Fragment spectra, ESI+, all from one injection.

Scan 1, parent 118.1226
over 25%: 44.0503 [C2H6N+], 45.0343 [C2H5O+], 72.0810 [C4H10N+], 100.1119 [C6H14N+]
5 to 25%: 46.0655 [C2H8N+], 58.0655 [C3H8N+], 74.0970 [C4H12N+], 118.1230 [C6H16NO+ precursor]
up to 5%: 70.0657 [C4H8N+]
[M+H]+, C6H15NO, CCN(CC)CCO, N,N-Diethylethanolamine [level 2]. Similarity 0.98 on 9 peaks.

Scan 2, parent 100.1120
over 25%: 44.0502 [C2H6N+], 72.0806 [C4H10N+]
5 to 25%: 55.0550 [C4H7+], 58.0290, 71.9291, 72.9368, 100.1125 [C6H14N+ precursor]
up to 5%: 56.0483 [C3H6N+], 69.0337, 72.0447, 82.0648
Ion C6H14N+, likely [M+H]+ of C6H13N; structure open. Confidence 0.97.
Structure candidates for C6H13N [M+H]+, most likely first: 0.13 CC1CCCCN1; 0.06 Cyclohexylamine, NC1CCCCC1; 0.03 2,5-dimethylpyrrolidine, CC1CCC(C)N1; 0.78 none of these

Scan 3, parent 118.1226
over 25%: 44.0503 [C2H6N+], 45.0342 [C2H5O+], 72.0809 [C4H10N+], 100.1117 [C6H14N+]
5 to 25%: 46.0658 [C2H8N+], 58.0657 [C3H8N+], 74.0966 [C4H12N+], 118.1222 [C6H16NO+ precursor]
up to 5%: 59.0740, 70.0658 [C4H8N+]
[M+H]+ of N,N-Diethylethanolamine (C6H15NO); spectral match. CCN(CC)CCO. Belongs to Organic nitrogen compounds / Organonitrogen compounds. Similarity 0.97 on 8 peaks.

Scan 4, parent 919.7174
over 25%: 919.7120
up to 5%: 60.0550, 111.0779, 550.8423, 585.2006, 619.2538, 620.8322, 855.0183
Not annotated.

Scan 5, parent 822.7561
over 25%: 523.4722 [C33H63O4+], 549.4854 [C35H65O4+], 551.4998 [C35H67O4+], 577.5190 [C37H69O4+]
5 to 25%: 521.4528 [C33H61O4+], 550.4850 [C34H64NO4+], 605.5495 [C39H73O4+], 822.7501 [C51H100NO6+ precursor]
up to 5%: 57.0698, 81.0686, 121.0990, 219.2124, 239.2358 [C16H31O+], 524.4764, 550.8468, 552.5099
[M+NH4]+ of TG 48:1, C51H96O6 (rule-based lipid annotation).

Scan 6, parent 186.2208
over 25%: 57.0702 [C4H9+ (*CCCC)], 74.0970 [C4H12N+], 130.1591 [C8H20N+ (*N(CCCC)CCCC)], 186.2210 [C12H28N+ precursor]
5 to 25%: 41.0393
up to 5%: 72.0804 [C4H10N+], 94.0730, 128.1424 [C8H18N+ (*N(CCCC)CCCC)]
[M+H]+, C12H27N, CCCCN(CCCC)CCCC, Tributylamine [level 2]. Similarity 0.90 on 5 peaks.

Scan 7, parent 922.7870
over 25%: 575.5021 [C37H67O4+], 922.7800 [C59H104NO6+ precursor]
5 to 25%: 95.0852 [C7H11+], 133.1032, 203.1785 [C15H23+], 267.2069, 285.2219 [C20H29O+], 313.2520 [C22H33O+], 313.2696, 576.5048, 601.5152 [C39H69O4+], 603.5323 [C39H71O4+], 621.4844 [C41H65O4+], 623.5009 [C41H67O4+], 625.5156 [C41H69O4+], 627.5280 [C41H71O4+], 649.5143 [C43H69O4+], 854.7267 [C54H96NO6+], 905.7594 [C59H101O6+]
up to 5%: 123.1159, 171.1151 [C13H15+], 201.1605, 269.2256 [C20H29+], 287.2355, 337.2726 [C21H37O3+], 577.5152 [C37H69O4+], 604.5354, 906.7544 [C58H100NO6+]
[M+NH4]+ of TG 56:7, C59H100O6 (rule-based lipid annotation).

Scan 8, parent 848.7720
over 25%: 549.4865 [C35H65O4+], 575.5020 [C37H67O4+], 577.5165 [C37H69O4+], 603.5324 [C39H71O4+]
5 to 25%: 186.2214 [C12H28N+], 550.4897, 551.5024 [C35H67O4+], 576.5044, 848.7712 [C53H102NO6+ precursor]
up to 5%: 69.0696, 95.0855, 578.5228, 604.5346, 780.5468, 831.7448
Level 3: TG 50:2 | C53H98O6 | [M+NH4]+.

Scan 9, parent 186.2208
over 25%: 41.0393, 57.0706 [C4H9+ (*CCCC)], 130.1590 [C8H20N+ (*N(CCCC)CCCC)], 186.2205 [C12H28N+ precursor]
5 to 25%: 74.0967 [C4H12N+], 128.1431 [C8H18N+ (*N(CCCC)CCCC)]
up to 5%: 44.0490, 55.0543, 58.0738, 86.0945, 93.9733
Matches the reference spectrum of Tributylamine. Formula C12H27N, ion [M+H]+, structure CCCCN(CCCC)CCCC. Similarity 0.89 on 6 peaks.

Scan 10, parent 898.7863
over 25%: 599.5021 [C39H67O4+], 601.5173 [C39H69O4+], 603.5330 [C39H71O4+], 898.7834 [C57H104NO6+ precursor]
5 to 25%: 261.2196 [C18H29O+], 600.5044, 602.5212, 881.7563 [C57H101O6+]
up to 5%: 81.0695, 95.0857, 121.1009, 263.2359, 265.2520, 339.2880 [C21H39O3+], 604.5360, 863.7469, 882.7610
[M+NH4]+ of TG 54:5, C57H100O6 (rule-based lipid annotation).

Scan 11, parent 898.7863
over 25%: 599.5023 [C39H67O4+], 601.5173 [C39H69O4+], 603.5335 [C39H71O4+], 898.7844 [C57H104NO6+ precursor]
5 to 25%: 261.2195 [C18H29O+], 263.2340 [C18H31O+], 600.5063, 602.5210, 881.7563 [C57H101O6+]
up to 5%: 81.0703, 95.0853, 243.2099, 265.2517, 317.2464, 339.2881 [C21H39O3+], 604.5352, 863.7491, 882.7591
Lipid: TG 54:5 (C57H100O6, [M+NH4]+).

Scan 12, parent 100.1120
over 25%: 44.0502 [C2H6N+], 72.0810 [C4H10N+]
5 to 25%: 41.0392 [C3H5+], 55.0554 [C4H7+], 55.9344, 58.0291, 67.9337, 71.9294, 71.9503, 72.9387, 100.1111 [C6H14N+ precursor]
up to 5%: 44.0127, 56.0492, 59.0689, 82.0653, 83.0856, 98.0587
Ion C6H14N+, likely [M+H]+ of C6H13N; structure open. Confidence 0.96.
Structure candidates for C6H13N [M+H]+, most likely first: 0.13 CC1CCCCN1; 0.06 Cyclohexylamine, NC1CCCCC1; 0.03 2,5-dimethylpyrrolidine, CC1CCC(C)N1; 0.78 none of these

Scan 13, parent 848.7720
over 25%: 549.4863 [C35H65O4+], 575.5029 [C37H67O4+], 577.5155 [C37H69O4+], 603.5339 [C39H71O4+]
5 to 25%: 550.4901, 551.4991 [C35H67O4+], 576.5040, 578.5209, 848.7676 [C53H102NO6+ precursor]
up to 5%: 69.0711, 85.1005, 186.2195 [C12H28N+], 237.2187, 263.2351, 270.9752, 285.2415, 339.2845, 604.5363, 780.5482, 781.5464
triacylglycerol; TG 50:2; C53H98O6; [M+NH4]+.

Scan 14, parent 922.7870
over 25%: 575.5010 [C37H67O4+], 601.5182 [C39H69O4+], 922.7749 [C59H104NO6+ precursor]
5 to 25%: 95.0849 [C7H11+], 121.0999 [C9H13+], 135.1155 [C10H15+], 145.0995 [C11H13+], 187.1456, 189.1606, 203.1387, 203.1788 [C15H23+], 285.2213 [C20H29O+], 287.2334, 295.2408 [C22H31+], 313.2511 [C22H33O+], 313.2694, 319.2621 [C21H35O2+], 337.2717 [C21H37O3+], 341.3054 [C21H41O3+], 573.4839 [C37H65O4+], 576.5068, 603.5305 [C39H71O4+], 621.4925, 625.5198 [C41H69O4+], 649.5198 [C43H69O4+], 854.7256 [C54H96NO6+], 905.7526 [C59H101O6+]
up to 5%: 338.2711 [C20H36NO3+]
Lipid: TG 56:7 (C59H100O6, [M+NH4]+). Sum composition; the individual chains are not resolved.

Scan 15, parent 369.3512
over 25%: 57.0707 [C4H9+], 81.0698 [C6H9+], 95.0856 [C7H11+], 109.1007 [C8H13+], 111.1161 [C8H15+], 121.1004 [C9H13+], 123.1168 [C9H15+], 135.1169 [C10H15+], 147.1163 [C11H15+], 161.1315 [C12H17+], 175.1466 [C13H19+], 369.3493 [C27H45+ precursor]
5 to 25%: 69.0694 [C5H9+], 71.0859 [C5H11+], 83.0864 [C6H11+], 85.1006 [C6H13+], 97.1005 [C7H13+], 107.0860 [C8H11+], 133.1010 [C10H13+], 149.1320 [C11H17+], 163.1452, 189.1638 [C14H21+], 201.1612, 215.1786 [C16H23+], 229.1937 [C17H25+], 243.2106 [C18H27+], 257.2251 [C19H29+], 259.2415 [C19H31+]
Ion formula C27H45+; adduct and structure open. Class: Steroids and steroid derivatives. Confidence 1.00.

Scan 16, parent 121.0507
over 25%: 94.0400 [C4H4N3+], 121.0504 [C5H5N4+ precursor]
5 to 25%: 52.0189 [C3H2N+], 67.0294 [C3H3N2+]
up to 5%: 43.0287, 57.9362, 64.9782
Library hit: Purine; C5H4N4; [M+H]+; c1nc2cncnc2[nH]1. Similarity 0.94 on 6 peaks.

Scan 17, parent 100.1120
over 25%: 44.0501 [C2H6N+], 71.9292, 100.1109 [C6H14N+ precursor]
5 to 25%: 55.0545 [C4H7+], 58.0295, 72.0811 [C4H10N+], 72.9364, 82.0673
up to 5%: 41.0386, 42.0336, 43.0535, 55.9350, 56.9426, 69.0324, 81.9357
Ion C6H14N+, likely [M+H]+ of C6H13N; structure open. Confidence 0.96.
Structure candidates for C6H13N [M+H]+, most likely first: 0.13 CC1CCCCN1; 0.06 Cyclohexylamine, NC1CCCCC1; 0.03 2,5-dimethylpyrrolidine, CC1CCC(C)N1; 0.78 none of these

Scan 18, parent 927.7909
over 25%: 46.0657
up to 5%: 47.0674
No confident match or formula.

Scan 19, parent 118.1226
over 25%: 44.0503 [C2H6N+], 45.0343 [C2H5O+], 72.0813 [C4H10N+], 74.0969 [C4H12N+], 100.1123 [C6H14N+]
5 to 25%: 46.0663 [C2H8N+], 58.0659 [C3H8N+], 118.1223 [C6H16NO+ precursor]
up to 5%: 59.0732, 67.9349, 70.0661 [C4H8N+], 90.0915
Putatively N,N-Diethylethanolamine (C6H15NO, [M+H]+): CCN(CC)CCO A positional isomer or stereoisomer could give the same spectrum. (Organic nitrogen compounds / Organonitrogen compounds). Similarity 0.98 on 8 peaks.

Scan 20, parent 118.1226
over 25%: 44.0502 [C2H6N+], 45.0343 [C2H5O+], 72.0811 [C4H10N+], 74.0965 [C4H12N+], 100.1116 [C6H14N+], 118.1226 [C6H16NO+ precursor]
5 to 25%: 46.0661 [C2H8N+], 58.0656 [C3H8N+]
up to 5%: 42.0354, 59.0726, 59.9307, 67.9352, 70.0647 [C4H8N+], 85.9378
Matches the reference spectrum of N,N-Diethylethanolamine. Formula C6H15NO, ion [M+H]+, structure CCN(CC)CCO. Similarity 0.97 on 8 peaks.

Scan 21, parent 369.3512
over 25%: 69.0708 [C5H9+], 83.0858 [C6H11+], 95.0853 [C7H11+], 109.1006 [C8H13+], 133.1017 [C10H13+], 135.1162 [C10H15+], 147.1167 [C11H15+], 149.1314 [C11H17+], 161.1320 [C12H17+], 369.3489 [C27H45+ precursor]
5 to 25%: 57.0702 [C4H9+], 71.0859 [C5H11+], 81.0696 [C6H9+], 97.1027, 107.0855 [C8H11+], 111.1163 [C8H15+], 119.0865 [C9H11+], 121.1020 [C9H13+], 123.1161 [C9H15+], 175.1474 [C13H19+], 189.1649 [C14H21+], 201.1609, 203.1796 [C15H23+], 215.1783 [C16H23+], 229.1924 [C17H25+], 243.2097 [C18H27+], 257.2237 [C19H29+], 287.2715 [C21H35+]
Ion formula C27H45+; adduct and structure open. Class: Steroids and steroid derivatives. Confidence 1.00.

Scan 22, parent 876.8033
over 25%: 575.5002 [C37H67O4+], 577.5184 [C37H69O4+], 579.5327 [C37H71O4+], 603.5323 [C39H71O4+], 876.7980 [C55H106NO6+ precursor]
5 to 25%: 46.0654, 339.2866 [C21H39O3+], 576.5034, 578.5140 [C36H68NO4+], 580.5422, 604.5352, 808.5824
up to 5%: 95.0860 [C7H11+], 100.1144, 109.0663, 111.1138, 147.1155, 245.2251, 263.2367, 265.2442, 313.2683, 551.4983, 577.4353, 602.5306, 605.5448 [C39H73O4+], 621.4836, 809.5829
Ion formula C55H106NO6+; adduct and structure open. Class: Glycerolipids. Confidence 1.00.

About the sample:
Sample origin: Homo sapiens
MS platform: 6545 Q-TOF LC/MS
Project: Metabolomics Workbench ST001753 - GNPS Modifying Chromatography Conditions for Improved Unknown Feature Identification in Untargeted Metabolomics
